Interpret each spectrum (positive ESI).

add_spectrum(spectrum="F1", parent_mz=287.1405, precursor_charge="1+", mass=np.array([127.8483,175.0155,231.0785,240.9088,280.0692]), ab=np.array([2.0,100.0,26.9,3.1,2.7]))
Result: Likely formula C14H23O4P ([M+H]+, ion C14H24O4P+). Confidence 0.97. Observed at 3.9 min.
Annotated peaks: m/z 231.0785 C10H16O4P+ (loss of C4H8) | m/z 175.0155 C6H8O4P+
Candidates for C14H23O4P [M+H]+, with the chance of each: 0.30 (2,4-ditert-butylphenyl) dihydrogen phosphate, CC(C)(C)c1ccc(OP(=O)(O)O)c(C(C)(C)C)c1 | 0.20 (3,5-ditert-butylphenyl) dihydrogen phosphate, CC(C)(C)c1cc(OP(=O)(O)O)cc(C(C)(C)C)c1 | 0.50 other

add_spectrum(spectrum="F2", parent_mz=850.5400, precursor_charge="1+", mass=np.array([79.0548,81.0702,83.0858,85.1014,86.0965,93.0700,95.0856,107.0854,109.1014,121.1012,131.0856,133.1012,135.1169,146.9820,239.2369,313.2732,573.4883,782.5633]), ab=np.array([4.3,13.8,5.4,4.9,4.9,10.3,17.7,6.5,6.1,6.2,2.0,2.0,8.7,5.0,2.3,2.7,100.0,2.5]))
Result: Likely formula C43H77O13P ([M+NH4]+, ion C43H81NO13P+). Class: Glycerophospholipids. Confidence 0.98. Observed at 5.2 min.
Annotated peaks: m/z 573.4883 C37H65O4+ | m/z 135.1169 C10H15+ | m/z 121.1012 C9H13+ | m/z 109.1014 C8H13+ | m/z 107.0854 C8H11+ | m/z 95.0856 C7H11+ | m/z 93.0700 C7H9+ | m/z 85.1014 C6H13+ | m/z 83.0858 C6H11+ | m/z 81.0702 C6H9+ | m/z 79.0548 C6H7+

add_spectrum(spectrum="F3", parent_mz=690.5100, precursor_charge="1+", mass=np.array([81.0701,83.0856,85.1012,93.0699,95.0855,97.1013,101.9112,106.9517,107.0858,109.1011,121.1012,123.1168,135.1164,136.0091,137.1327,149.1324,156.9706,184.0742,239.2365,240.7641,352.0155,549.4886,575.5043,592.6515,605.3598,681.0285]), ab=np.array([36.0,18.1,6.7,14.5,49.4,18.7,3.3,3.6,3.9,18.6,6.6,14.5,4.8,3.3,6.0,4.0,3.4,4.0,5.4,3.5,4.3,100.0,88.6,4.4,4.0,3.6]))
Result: Fragments are those of a phosphatidylethanolamine. Mass fits PE 32:1, C37H72NO8P, as [M+H]+. Observed at 5.2 min.
Annotated peaks: m/z 549.4886 C35H65O4+ | m/z 239.2365 C16H31O+ | m/z 149.1324 C11H17+ | m/z 137.1327 C10H17+ | m/z 135.1164 C10H15+ | m/z 123.1168 C9H15+ | m/z 121.1012 C9H13+ | m/z 109.1011 C8H13+ | m/z 97.1013 C7H13+ | m/z 95.0855 C7H11+ | m/z 93.0699 C7H9+ | m/z 85.1012 C6H13+ | m/z 83.0856 C6H11+ | m/z 81.0701 C6H9+

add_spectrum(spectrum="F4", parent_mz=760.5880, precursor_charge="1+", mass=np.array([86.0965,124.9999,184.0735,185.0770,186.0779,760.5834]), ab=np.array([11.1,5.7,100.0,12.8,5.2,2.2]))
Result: phosphatidylcholine; PC 34:1; C42H82NO8P; [M+H]+. Sum composition; the individual chains are not resolved. Observed at 5.3 min.
Annotated peaks: m/z 760.5834 precursor | m/z 184.0735 C5H15NO4P+ | m/z 124.9999 C2H6O4P+ | m/z 86.0965 C5H12N+

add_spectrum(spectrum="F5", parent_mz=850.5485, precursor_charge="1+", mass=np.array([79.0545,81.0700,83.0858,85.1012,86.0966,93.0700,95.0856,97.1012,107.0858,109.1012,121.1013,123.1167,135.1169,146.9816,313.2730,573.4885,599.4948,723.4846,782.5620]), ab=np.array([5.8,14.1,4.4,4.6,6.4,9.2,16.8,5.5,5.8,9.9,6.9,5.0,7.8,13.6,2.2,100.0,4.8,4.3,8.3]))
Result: Likely formula C43H77O13P ([M+NH4]+, ion C43H81NO13P+). Confidence 0.96. Observed at 5.3 min.
Annotated peaks: m/z 573.4885 C37H65O4+ | m/z 135.1169 C10H15+ | m/z 123.1167 C9H15+ | m/z 121.1013 C9H13+ | m/z 109.1012 C8H13+ | m/z 107.0858 C8H11+ | m/z 97.1012 C7H13+ | m/z 95.0856 C7H11+ | m/z 93.0700 C7H9+ | m/z 85.1012 C6H13+ | m/z 83.0858 C6H11+ | m/z 81.0700 C6H9+ | m/z 79.0545 C6H7+

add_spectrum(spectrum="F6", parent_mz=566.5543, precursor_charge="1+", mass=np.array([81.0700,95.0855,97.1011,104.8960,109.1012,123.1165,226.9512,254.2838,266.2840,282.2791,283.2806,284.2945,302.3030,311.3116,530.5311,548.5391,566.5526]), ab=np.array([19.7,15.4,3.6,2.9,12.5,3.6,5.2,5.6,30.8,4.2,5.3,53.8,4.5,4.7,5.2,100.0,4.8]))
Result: Ion formula C36H72NO3+; adduct and structure open. Confidence 1.00. Observed at 6.2 min.
Annotated peaks: m/z 566.5526 precursor | m/z 548.5391 C36H70NO2+ (loss of H2O) | m/z 530.5311 C36H68NO+ (loss of 2 H2O) | m/z 284.2945 C18H38NO+ | m/z 282.2791 C18H36NO+ | m/z 266.2840 C18H36N+ | m/z 254.2838 C17H36N+ | m/z 109.1012 C8H13+ | m/z 95.0855 C7H11+ | m/z 81.0700 C6H9+

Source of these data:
Acquired on: Q-Exactive
Study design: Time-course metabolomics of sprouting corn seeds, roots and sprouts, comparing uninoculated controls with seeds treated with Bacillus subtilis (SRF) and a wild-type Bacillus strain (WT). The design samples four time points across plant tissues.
Run type: blank
Dataset: Corn Time Laps II
Repository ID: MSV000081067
